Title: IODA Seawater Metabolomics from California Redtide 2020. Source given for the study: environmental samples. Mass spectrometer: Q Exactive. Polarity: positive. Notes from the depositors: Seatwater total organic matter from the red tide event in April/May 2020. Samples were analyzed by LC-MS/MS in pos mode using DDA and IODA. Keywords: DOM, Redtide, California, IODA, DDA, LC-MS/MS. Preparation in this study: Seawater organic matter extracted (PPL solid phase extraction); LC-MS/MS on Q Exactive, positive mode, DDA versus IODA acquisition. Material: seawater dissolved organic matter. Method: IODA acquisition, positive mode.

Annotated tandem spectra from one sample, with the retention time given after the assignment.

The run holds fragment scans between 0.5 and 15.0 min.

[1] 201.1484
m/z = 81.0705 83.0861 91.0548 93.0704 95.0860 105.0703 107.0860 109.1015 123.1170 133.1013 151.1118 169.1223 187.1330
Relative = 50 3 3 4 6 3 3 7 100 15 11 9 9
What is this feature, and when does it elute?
C11H21O3+; most likely C11H20O3 as [M+H]+. No structure assigned. tR 8.5 min.
Peak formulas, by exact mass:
  81.0705 = C6H9+
  93.0704 = C7H9+
  95.0860 = C7H11+
  109.1015 = C8H13+ loss of C3H8O3
  123.1170 = C9H15+ loss of C2H6O3
  151.1118 = C10H15O+ loss of CH6O2
  169.1223 = C10H17O2+ loss of CH4O
  187.1330 = C10H19O3+ loss of CH2

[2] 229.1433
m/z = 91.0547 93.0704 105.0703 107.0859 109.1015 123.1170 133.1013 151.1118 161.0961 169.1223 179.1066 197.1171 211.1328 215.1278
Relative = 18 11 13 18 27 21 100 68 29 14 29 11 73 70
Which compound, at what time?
C12H21O4+; most likely C12H20O4 as [M+H]+. No structure assigned. tR 7.8 min.
Peak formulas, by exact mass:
  91.0547 = C7H7+
  93.0704 = C7H9+
  105.0703 = C8H9+
  107.0859 = C8H11+
  109.1015 = C8H13+
  123.1170 = C9H15+
  151.1118 = C10H15O+ loss of C2H6O3
  161.0961 = C11H13O+ loss of CH8O3
  169.1223 = C10H17O2+ loss of C2H4O2
  179.1066 = C11H15O2+ loss of CH6O2
  197.1171 = C11H17O3+ loss of CH4O
  211.1328 = C12H19O3+ loss of H2O
  215.1278 = C11H19O4+ loss of CH2

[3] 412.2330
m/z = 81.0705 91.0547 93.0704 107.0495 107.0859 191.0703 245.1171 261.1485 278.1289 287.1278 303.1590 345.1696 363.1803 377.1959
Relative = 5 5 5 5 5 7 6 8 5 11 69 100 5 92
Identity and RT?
C21H34NO7+; most likely C21H30O7 as [M+NH4]+. No structure assigned. tR 8.1 min.
Peak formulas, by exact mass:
  81.0705 = C6H9+
  91.0547 = C7H7+
  93.0704 = C7H9+
  107.0495 = C7H7O+
  107.0859 = C8H11+
  191.0703 = C11H11O3+
  261.1485 = C16H21O3+
  303.1590 = C18H23O4+
  345.1696 = C20H25O5+ loss of CH9NO2
  363.1803 = C20H27O6+ loss of CH7NO
  377.1959 = C21H29O6+ loss of H2O + NH3

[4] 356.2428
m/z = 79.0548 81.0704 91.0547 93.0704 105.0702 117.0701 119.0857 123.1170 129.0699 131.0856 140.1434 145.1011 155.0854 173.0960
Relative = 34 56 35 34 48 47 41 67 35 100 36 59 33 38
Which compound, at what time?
The ion is C19H34NO5+. tR 7.7 min.
Peak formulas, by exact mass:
  79.0548 = C6H7+
  81.0704 = C6H9+
  91.0547 = C7H7+
  93.0704 = C7H9+
  105.0702 = C8H9+
  117.0701 = C9H9+
  119.0857 = C9H11+
  123.1170 = C9H15+
  129.0699 = C10H9+
  155.0854 = C12H11+
  173.0960 = C12H13O+

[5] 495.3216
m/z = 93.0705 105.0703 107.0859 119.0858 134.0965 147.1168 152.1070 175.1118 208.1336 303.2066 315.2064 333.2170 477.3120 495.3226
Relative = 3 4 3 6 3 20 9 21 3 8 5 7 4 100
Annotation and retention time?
The ion is C30H43N2O4+. tR 7.8 min.
Peak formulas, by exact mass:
  93.0705 = C7H9+
  105.0703 = C8H9+
  107.0859 = C8H11+
  119.0858 = C9H11+
  134.0965 = C9H12N+
  147.1168 = C11H15+
  152.1070 = C9H14NO+
  175.1118 = C12H15O+
  208.1336 = C12H18NO2+
  303.2066 = C18H27N2O2+
  315.2064 = C19H27N2O2+
  333.2170 = C19H29N2O3+
  477.3120 = C30H41N2O3+ loss of H2O
  495.3226 = C30H43N2O4+ precursor

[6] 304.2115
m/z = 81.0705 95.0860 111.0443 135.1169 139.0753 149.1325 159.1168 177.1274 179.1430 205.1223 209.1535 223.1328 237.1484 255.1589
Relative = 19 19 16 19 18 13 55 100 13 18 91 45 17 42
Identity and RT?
The ion is C15H30NO5+. tR 9.2 min.
Peak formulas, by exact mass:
  81.0705 = C6H9+
  95.0860 = C7H11+
  111.0443 = C6H7O2+
  135.1169 = C10H15+
  139.0753 = C8H11O2+
  149.1325 = C11H17+
  159.1168 = C12H15+
  177.1274 = C12H17O+
  179.1430 = C12H19O+
  205.1223 = C13H17O2+ loss of C2H13NO3
  209.1535 = C13H21O2+ loss of C2H9NO3
  223.1328 = C13H19O3+ loss of C2H11NO2
  237.1484 = C14H21O3+ loss of CH9NO2
  255.1589 = C14H23O4+ loss of CH7NO

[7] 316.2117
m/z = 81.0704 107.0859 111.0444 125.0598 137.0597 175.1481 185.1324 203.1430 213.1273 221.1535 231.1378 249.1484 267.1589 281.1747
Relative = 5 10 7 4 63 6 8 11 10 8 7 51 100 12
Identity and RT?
C16H30NO5+; most likely C16H26O5 as [M+NH4]+. No structure assigned. tR 9.1 min.
Peak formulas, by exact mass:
  81.0704 = C6H9+
  107.0859 = C8H11+
  111.0444 = C6H7O2+
  125.0598 = C7H9O2+
  137.0597 = C8H9O2+
  175.1481 = C13H19+
  185.1324 = C14H17+
  203.1430 = C14H19O+
  213.1273 = C15H17O+
  221.1535 = C14H21O2+ loss of C2H9NO3
  231.1378 = C15H19O2+ loss of CH11NO3
  249.1484 = C15H21O3+ loss of CH9NO2
  267.1589 = C15H23O4+ loss of CH7NO
  281.1747 = C16H25O4+ loss of H2O + NH3
Structure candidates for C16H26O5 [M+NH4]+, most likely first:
  10% 9-(2-methoxy-3,4-dimethyl-5-oxofuran-2-yl)nonanoic acid, COC1(CCCCCCCCC(=O)O)OC(=O)C(C)=C1C (in silico)
  90% not listed

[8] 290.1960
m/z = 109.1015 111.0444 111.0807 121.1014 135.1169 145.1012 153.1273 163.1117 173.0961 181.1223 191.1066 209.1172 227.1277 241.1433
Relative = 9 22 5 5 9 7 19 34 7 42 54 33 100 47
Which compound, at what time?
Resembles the [M+NH4]+ spectrum of 4-Oxododecanedioic acid (O=C(O)CCCCCCCC(=O)CCC(=O)O, m/z 262.1649); the precursor differs by +C2H4. Formula C14H24O5, [M+NH4]+. The scaffold is a hypothesis. tR 9.0 min.
Peak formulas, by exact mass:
  109.1015 = C8H13+
  111.0444 = C6H7O2+
  111.0807 = C7H11O+
  135.1169 = C10H15+
  153.1273 = C10H17O+
  163.1117 = C11H15O+
  173.0961 = C12H13O+
  181.1223 = C11H17O2+
  191.1066 = C12H15O2+ loss of C2H13NO3
  209.1172 = C12H17O3+ loss of C2H11NO2
  227.1277 = C12H19O4+ loss of C2H9NO

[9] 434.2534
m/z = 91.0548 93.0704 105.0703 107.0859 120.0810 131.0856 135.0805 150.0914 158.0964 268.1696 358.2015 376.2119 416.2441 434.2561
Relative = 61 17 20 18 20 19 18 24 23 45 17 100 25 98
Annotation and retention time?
The ion is C24H36NO6+. tR 8.3 min.
Peak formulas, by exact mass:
  91.0548 = C7H7+
  93.0704 = C7H9+
  105.0703 = C8H9+
  107.0859 = C8H11+
  120.0810 = C8H10N+
  150.0914 = C9H12NO+
  158.0964 = C11H12N+
  268.1696 = C18H22NO+
  358.2015 = C21H28NO4+ loss of C3H8O2
  376.2119 = C21H30NO5+ loss of C3H6O
  416.2441 = C24H34NO5+ loss of H2O
  434.2561 = C24H36NO6+ precursor

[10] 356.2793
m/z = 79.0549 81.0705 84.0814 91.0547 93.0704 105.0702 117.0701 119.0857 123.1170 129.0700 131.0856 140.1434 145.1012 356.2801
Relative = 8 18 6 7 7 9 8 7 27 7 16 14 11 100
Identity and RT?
C20H38NO4+; most likely C20H37NO4 as [M+H]+. No structure assigned. tR 7.7 min.
Peak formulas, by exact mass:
  79.0549 = C6H7+
  81.0705 = C6H9+
  84.0814 = C5H10N+
  91.0547 = C7H7+
  93.0704 = C7H9+
  105.0702 = C8H9+
  117.0701 = C9H9+
  119.0857 = C9H11+
  123.1170 = C9H15+
  129.0700 = C10H9+
  140.1434 = C9H18N+
  356.2801 = C20H38NO4+ precursor

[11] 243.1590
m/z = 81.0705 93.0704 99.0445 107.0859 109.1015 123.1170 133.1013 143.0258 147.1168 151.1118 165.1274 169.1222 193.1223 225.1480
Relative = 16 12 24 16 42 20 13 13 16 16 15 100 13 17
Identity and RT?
The ion is C13H23O4+. tR 7.5 min.
Peak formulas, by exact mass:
  81.0705 = C6H9+
  93.0704 = C7H9+
  99.0445 = C5H7O2+
  107.0859 = C8H11+
  109.1015 = C8H13+
  123.1170 = C9H15+
  147.1168 = C11H15+ loss of C2H8O4
  151.1118 = C10H15O+ loss of C3H8O3
  165.1274 = C11H17O+ loss of C2H6O3
  169.1222 = C10H17O2+ loss of C3H6O2
  193.1223 = C12H17O2+ loss of CH6O2
  225.1480 = C13H21O3+ loss of H2O

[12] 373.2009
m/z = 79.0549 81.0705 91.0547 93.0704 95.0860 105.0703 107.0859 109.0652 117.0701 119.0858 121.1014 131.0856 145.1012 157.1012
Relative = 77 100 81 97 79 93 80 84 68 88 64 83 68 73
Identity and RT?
The ion is C22H29O5+. tR 9.3 min.
Peak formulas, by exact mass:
  79.0549 = C6H7+
  81.0705 = C6H9+
  91.0547 = C7H7+
  93.0704 = C7H9+
  95.0860 = C7H11+
  105.0703 = C8H9+
  107.0859 = C8H11+
  109.0652 = C7H9O+
  117.0701 = C9H9+
  119.0858 = C9H11+
  157.1012 = C12H13+

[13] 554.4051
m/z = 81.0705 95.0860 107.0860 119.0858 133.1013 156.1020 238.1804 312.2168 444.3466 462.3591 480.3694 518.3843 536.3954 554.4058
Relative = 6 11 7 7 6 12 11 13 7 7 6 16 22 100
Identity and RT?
C31H56NO7+; most likely C31H55NO7 as [M+H]+. No structure assigned. tR 8.5 min.
Peak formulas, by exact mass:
  81.0705 = C6H9+
  95.0860 = C7H11+
  107.0860 = C8H11+
  119.0858 = C9H11+
  156.1020 = C8H14NO2+
  238.1804 = C14H24NO2+
  312.2168 = C17H30NO4+
  444.3466 = C28H46NO3+
  462.3591 = C28H48NO4+ loss of C3H8O3
  480.3694 = C28H50NO5+ loss of C3H6O2
  518.3843 = C31H52NO5+ loss of 2 H2O
  536.3954 = C31H54NO6+ loss of H2O
  554.4058 = C31H56NO7+ precursor

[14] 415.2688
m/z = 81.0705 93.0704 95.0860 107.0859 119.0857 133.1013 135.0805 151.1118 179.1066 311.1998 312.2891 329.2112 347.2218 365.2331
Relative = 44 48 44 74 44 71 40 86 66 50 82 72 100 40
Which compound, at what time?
C22H39O7+; most likely C22H38O7 as [M+H]+. No structure assigned. tR 8.2 min.
Peak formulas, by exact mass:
  81.0705 = C6H9+
  93.0704 = C7H9+
  95.0860 = C7H11+
  107.0859 = C8H11+
  119.0857 = C9H11+
  151.1118 = C10H15O+
  179.1066 = C11H15O2+
  329.2112 = C21H29O3+ loss of CH10O4
  347.2218 = C21H31O4+ loss of CH8O3
  365.2331 = C21H33O5+ loss of CH6O2

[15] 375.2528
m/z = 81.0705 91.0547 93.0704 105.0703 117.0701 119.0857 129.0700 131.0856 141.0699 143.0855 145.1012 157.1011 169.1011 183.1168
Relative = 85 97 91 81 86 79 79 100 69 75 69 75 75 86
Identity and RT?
C23H35O4+; most likely C23H34O4 as [M+H]+. No structure assigned. tR 9.5 min.
Peak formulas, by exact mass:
  81.0705 = C6H9+
  91.0547 = C7H7+
  93.0704 = C7H9+
  105.0703 = C8H9+
  117.0701 = C9H9+
  119.0857 = C9H11+
  129.0700 = C10H9+
  141.0699 = C11H9+
  143.0855 = C11H11+
  157.1011 = C12H13+
  169.1011 = C13H13+
  183.1168 = C14H15+

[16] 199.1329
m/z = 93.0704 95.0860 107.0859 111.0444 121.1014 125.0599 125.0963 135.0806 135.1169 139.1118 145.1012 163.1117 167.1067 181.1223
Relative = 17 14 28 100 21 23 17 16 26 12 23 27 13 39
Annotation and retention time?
C11H19O3+; most likely C11H18O3 as [M+H]+. No structure assigned. tR 7.9 min.
Peak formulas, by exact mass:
  93.0704 = C7H9+
  95.0860 = C7H11+
  107.0859 = C8H11+ loss of C3H8O3
  111.0444 = C6H7O2+ loss of C5H12O
  125.0599 = C7H9O2+ loss of C4H10O
  125.0963 = C8H13O+ loss of C3H6O2
  135.1169 = C10H15+ loss of CH2O2 + H2O
  139.1118 = C9H15O+ loss of C2H4O2
  163.1117 = C11H15O+ loss of 2 H2O
  167.1067 = C10H15O2+ loss of CH4O
  181.1223 = C11H17O2+ loss of H2O

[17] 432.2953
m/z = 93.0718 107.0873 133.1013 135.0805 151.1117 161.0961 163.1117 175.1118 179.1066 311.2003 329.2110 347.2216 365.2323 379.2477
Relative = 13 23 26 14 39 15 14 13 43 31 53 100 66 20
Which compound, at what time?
C22H42NO7+; most likely C22H38O7 as [M+NH4]+. No structure assigned. tR 8.2 min.
Peak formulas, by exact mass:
  151.1117 = C10H15O+
  161.0961 = C11H13O+
  163.1117 = C11H15O+
  175.1118 = C12H15O+
  179.1066 = C11H15O2+
  329.2110 = C21H29O3+
  347.2216 = C21H31O4+ loss of CH11NO3
  365.2323 = C21H33O5+ loss of CH9NO2
  379.2477 = C22H35O5+ loss of 2 H2O + NH3

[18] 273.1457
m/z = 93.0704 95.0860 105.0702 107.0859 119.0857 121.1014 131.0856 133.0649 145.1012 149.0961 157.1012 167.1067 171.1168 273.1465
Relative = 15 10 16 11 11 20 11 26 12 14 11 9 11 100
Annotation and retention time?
C15H22NaO3+; most likely C15H22O3 as [M+Na]+. No structure assigned. tR 9.5 min.
Peak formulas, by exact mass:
  93.0704 = C7H9+
  95.0860 = C7H11+
  105.0702 = C8H9+
  107.0859 = C8H11+
  119.0857 = C9H11+
  133.0649 = C9H9O+
  149.0961 = C10H13O+
  157.1012 = C12H13+
  167.1067 = C10H15O2+
  171.1168 = C13H15+
  273.1465 = C15H22NaO3+ precursor

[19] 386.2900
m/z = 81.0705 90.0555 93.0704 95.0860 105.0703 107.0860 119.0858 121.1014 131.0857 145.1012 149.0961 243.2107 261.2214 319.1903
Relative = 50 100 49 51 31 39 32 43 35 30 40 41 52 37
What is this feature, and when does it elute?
Tentative composition C21H40NO5+. tR 9.3 min.
Peak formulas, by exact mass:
  81.0705 = C6H9+
  90.0555 = C3H8NO2+
  93.0704 = C7H9+
  95.0860 = C7H11+
  105.0703 = C8H9+
  107.0860 = C8H11+
  119.0858 = C9H11+
  149.0961 = C10H13O+
  243.2107 = C18H27+
  261.2214 = C18H29O+

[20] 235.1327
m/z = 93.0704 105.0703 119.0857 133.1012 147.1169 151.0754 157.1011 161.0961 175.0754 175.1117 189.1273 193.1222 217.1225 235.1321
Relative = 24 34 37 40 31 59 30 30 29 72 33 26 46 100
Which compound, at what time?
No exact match. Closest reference: Damsin, C=C1C(=O)OC2C1CCC(C)C1CCC(=O)C12C ([M+H]+ 249.1485), shifted by -14.0157 (-CH2). Ion C14H19O3+, neutral C14H18O3. The formula is firmer than the structure. tR 7.5 min.
Peak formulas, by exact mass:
  93.0704 = C7H9+
  105.0703 = C8H9+
  119.0857 = C9H11+
  147.1169 = C11H15+ loss of C3H4O3
  157.1011 = C12H13+ loss of C2H6O3
  161.0961 = C11H13O+ loss of C3H6O2
  175.0754 = C11H11O2+ loss of C3H8O
  175.1117 = C12H15O+ loss of C2H4O2
  189.1273 = C13H17O+ loss of CH2O2
  217.1225 = C14H17O2+ loss of H2O
  235.1321 = C14H19O3+ precursor

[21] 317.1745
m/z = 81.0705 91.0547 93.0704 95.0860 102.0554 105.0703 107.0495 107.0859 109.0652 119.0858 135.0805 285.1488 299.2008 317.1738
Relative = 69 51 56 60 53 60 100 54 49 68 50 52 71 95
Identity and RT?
The ion is C19H25O4+. tR 9.4 min.
Peak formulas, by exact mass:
  81.0705 = C6H9+
  91.0547 = C7H7+
  93.0704 = C7H9+
  95.0860 = C7H11+
  105.0703 = C8H9+
  107.0495 = C7H7O+
  107.0859 = C8H11+
  109.0652 = C7H9O+
  119.0858 = C9H11+
  285.1488 = C18H21O3+ loss of CH4O
  317.1738 = C19H25O4+ precursor

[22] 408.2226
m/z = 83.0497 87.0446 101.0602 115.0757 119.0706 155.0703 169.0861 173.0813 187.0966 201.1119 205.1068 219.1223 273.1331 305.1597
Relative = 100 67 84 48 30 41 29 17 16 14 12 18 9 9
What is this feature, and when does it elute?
C18H34NO9+; most likely C18H30O9 as [M+NH4]+. No structure assigned. Likely class: Carboxylic acids and derivatives. tR 8.1 min.
Peak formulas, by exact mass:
  83.0497 = C5H7O+
  87.0446 = C4H7O2+
  101.0602 = C5H9O2+
  115.0757 = C6H11O2+
  119.0706 = C5H11O3+
  155.0703 = C8H11O3+
  169.0861 = C9H13O3+
  173.0813 = C8H13O4+
  187.0966 = C9H15O4+
  201.1119 = C10H17O4+
  205.1068 = C9H17O5+
  219.1223 = C10H19O5+
  273.1331 = C13H21O6+
  305.1597 = C14H25O7+

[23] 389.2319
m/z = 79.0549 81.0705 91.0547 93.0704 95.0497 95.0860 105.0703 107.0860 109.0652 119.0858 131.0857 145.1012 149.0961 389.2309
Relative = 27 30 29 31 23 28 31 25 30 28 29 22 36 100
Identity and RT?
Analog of Canrenoic acid (CC12CCC(=O)C=C1C=CC1C2CCC2(C)C1CCC2(O)CCC(=O)O); mass difference +30.0106, +CH2O. Formula C23H32O5, [M+H]+. The link is tentative. tR 9.4 min.
Peak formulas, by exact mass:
  79.0549 = C6H7+
  81.0705 = C6H9+
  91.0547 = C7H7+
  93.0704 = C7H9+
  95.0497 = C6H7O+
  95.0860 = C7H11+
  105.0703 = C8H9+
  107.0860 = C8H11+
  109.0652 = C7H9O+
  119.0858 = C9H11+
  149.0961 = C10H13O+
  389.2309 = C23H33O5+ precursor

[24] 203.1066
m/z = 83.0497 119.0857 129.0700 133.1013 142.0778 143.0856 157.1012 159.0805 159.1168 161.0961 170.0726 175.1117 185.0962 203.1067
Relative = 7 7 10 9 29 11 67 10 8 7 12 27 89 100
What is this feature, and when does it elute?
The ion is C13H15O2+. tR 8.7 min.
Peak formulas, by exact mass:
  83.0497 = C5H7O+
  119.0857 = C9H11+ loss of C4H4O2
  129.0700 = C10H9+ loss of C3H6O2
  142.0778 = C11H10+•
  143.0856 = C11H11+ loss of C2H4O2
  157.1012 = C12H13+ loss of CH2O2
  159.0805 = C11H11O+ loss of C2H4O
  159.1168 = C12H15+ loss of CO2
  161.0961 = C11H13O+ loss of C2H2O
  170.0726 = C12H10O+•
  175.1117 = C12H15O+ loss of CO
  185.0962 = C13H13O+ loss of H2O
  203.1067 = C13H15O2+ precursor

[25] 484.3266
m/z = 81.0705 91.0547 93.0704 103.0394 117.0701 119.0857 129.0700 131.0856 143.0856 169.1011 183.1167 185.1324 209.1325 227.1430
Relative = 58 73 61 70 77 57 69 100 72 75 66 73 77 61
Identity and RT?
C26H46NO7+; most likely C26H42O7 as [M+NH4]+. No structure assigned. tR 9.2 min.
Peak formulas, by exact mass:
  81.0705 = C6H9+
  91.0547 = C7H7+
  93.0704 = C7H9+
  103.0394 = C4H7O3+
  117.0701 = C9H9+
  119.0857 = C9H11+
  129.0700 = C10H9+
  143.0856 = C11H11+
  169.1011 = C13H13+
  183.1167 = C14H15+
  185.1324 = C14H17+
  209.1325 = C16H17+
  227.1430 = C16H19O+

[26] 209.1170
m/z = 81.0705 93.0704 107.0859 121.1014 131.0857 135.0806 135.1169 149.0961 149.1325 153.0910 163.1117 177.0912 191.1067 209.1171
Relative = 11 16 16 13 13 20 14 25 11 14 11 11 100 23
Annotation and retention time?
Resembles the [M+H]+ spectrum of a known compound (CC(C(=O)O)=C1CCC2(C)CCC(=O)C(C)C2C1=O, m/z 265.1434); the precursor differs by -C3H4O. So [M+H]+ of C12H16O3. The scaffold is a hypothesis. tR 9.5 min.
Peak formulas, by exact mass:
  81.0705 = C6H9+
  93.0704 = C7H9+
  107.0859 = C8H11+
  135.1169 = C10H15+ loss of C2H2O3
  149.0961 = C10H13O+ loss of C2H4O2
  163.1117 = C11H15O+ loss of CH2O2
  177.0912 = C11H13O2+ loss of CH4O
  191.1067 = C12H15O2+ loss of H2O
  209.1171 = C12H17O3+ precursor

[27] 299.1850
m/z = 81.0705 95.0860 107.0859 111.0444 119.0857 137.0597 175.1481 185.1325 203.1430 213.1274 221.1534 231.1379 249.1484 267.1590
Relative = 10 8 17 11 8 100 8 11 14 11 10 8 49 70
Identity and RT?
C16H27O5+; most likely C16H26O5 as [M+H]+. No structure assigned. tR 9.1 min.
Peak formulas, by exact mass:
  81.0705 = C6H9+
  95.0860 = C7H11+
  107.0859 = C8H11+
  111.0444 = C6H7O2+
  119.0857 = C9H11+
  137.0597 = C8H9O2+
  175.1481 = C13H19+
  185.1325 = C14H17+
  203.1430 = C14H19O+ loss of C2H8O4
  213.1274 = C15H17O+ loss of CH10O4
  221.1534 = C14H21O2+ loss of C2H6O3
  231.1379 = C15H19O2+ loss of CH8O3
  249.1484 = C15H21O3+ loss of CH6O2
  267.1590 = C15H23O4+ loss of CH4O
Structure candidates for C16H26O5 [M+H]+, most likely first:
  13% 9-(2-methoxy-3,4-dimethyl-5-oxofuran-2-yl)nonanoic acid, COC1(CCCCCCCCC(=O)O)OC(=O)C(C)=C1C (in silico)
  87% not listed

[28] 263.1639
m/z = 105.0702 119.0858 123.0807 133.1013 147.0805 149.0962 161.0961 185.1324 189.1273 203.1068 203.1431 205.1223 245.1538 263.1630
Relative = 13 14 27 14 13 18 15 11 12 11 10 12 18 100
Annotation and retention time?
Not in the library, but it fragments like parthenolide (C=C1C(=O)OC2C1CCC(C)=CCCC1(C)OC21) offset by +14.0157 = +CH2. So [M+H]+ of C16H22O3. Treat the relationship as a lead only. tR 8.5 min.
Peak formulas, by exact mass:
  105.0702 = C8H9+
  119.0858 = C9H11+
  161.0961 = C11H13O+
  185.1324 = C14H17+ loss of C2H6O3
  189.1273 = C13H17O+ loss of C3H6O2
  203.1068 = C13H15O2+ loss of C3H8O
  203.1431 = C14H19O+ loss of C2H4O2
  205.1223 = C13H17O2+ loss of C3H6O
  245.1538 = C16H21O2+ loss of H2O
  263.1630 = C16H23O3+ precursor

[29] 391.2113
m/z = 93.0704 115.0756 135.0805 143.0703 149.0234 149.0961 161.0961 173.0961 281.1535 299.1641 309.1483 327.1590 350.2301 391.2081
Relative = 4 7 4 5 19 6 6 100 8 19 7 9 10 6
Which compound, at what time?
C22H31O6+; most likely C22H30O6 as [M+H]+. No structure assigned. tR 8.8 min.
Peak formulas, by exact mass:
  115.0756 = C6H11O2+
  143.0703 = C7H11O3+
  149.0234 = C8H5O3+
  149.0961 = C10H13O+
  161.0961 = C11H13O+
  173.0961 = C12H13O+
  281.1535 = C19H21O2+
  299.1641 = C19H23O3+ loss of C3H8O3
  309.1483 = C20H21O3+ loss of C2H10O3
  327.1590 = C20H23O4+ loss of C2H8O2
  391.2081 = C22H31O6+ precursor

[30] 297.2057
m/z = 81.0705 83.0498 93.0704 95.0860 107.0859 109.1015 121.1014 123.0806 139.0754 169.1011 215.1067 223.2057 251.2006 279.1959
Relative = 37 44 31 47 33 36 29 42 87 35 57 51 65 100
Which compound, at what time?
The ion is C17H29O4+. tR 9.2 min.
Peak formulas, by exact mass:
  81.0705 = C6H9+
  83.0498 = C5H7O+
  93.0704 = C7H9+
  95.0860 = C7H11+
  107.0859 = C8H11+
  109.1015 = C8H13+
  139.0754 = C8H11O2+
  223.2057 = C15H27O+ loss of C2H2O3
  251.2006 = C16H27O2+ loss of CH2O2
  279.1959 = C17H27O3+ loss of H2O

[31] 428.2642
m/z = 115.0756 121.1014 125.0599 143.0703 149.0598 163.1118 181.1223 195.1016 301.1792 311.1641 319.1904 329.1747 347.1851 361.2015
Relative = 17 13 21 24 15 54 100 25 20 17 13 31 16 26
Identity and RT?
C22H38NO7+; most likely C22H34O7 as [M+NH4]+. No structure assigned. tR 8.2 min.
Peak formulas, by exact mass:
  115.0756 = C6H11O2+
  125.0599 = C7H9O2+
  143.0703 = C7H11O3+
  149.0598 = C9H9O2+
  163.1118 = C11H15O+
  181.1223 = C11H17O2+
  195.1016 = C11H15O3+
  301.1792 = C19H25O3+
  311.1641 = C20H23O3+
  319.1904 = C19H27O4+
  329.1747 = C20H25O4+ loss of C2H13NO3
  347.1851 = C20H27O5+ loss of C2H11NO2
  361.2015 = C21H29O5+ loss of CH9NO2
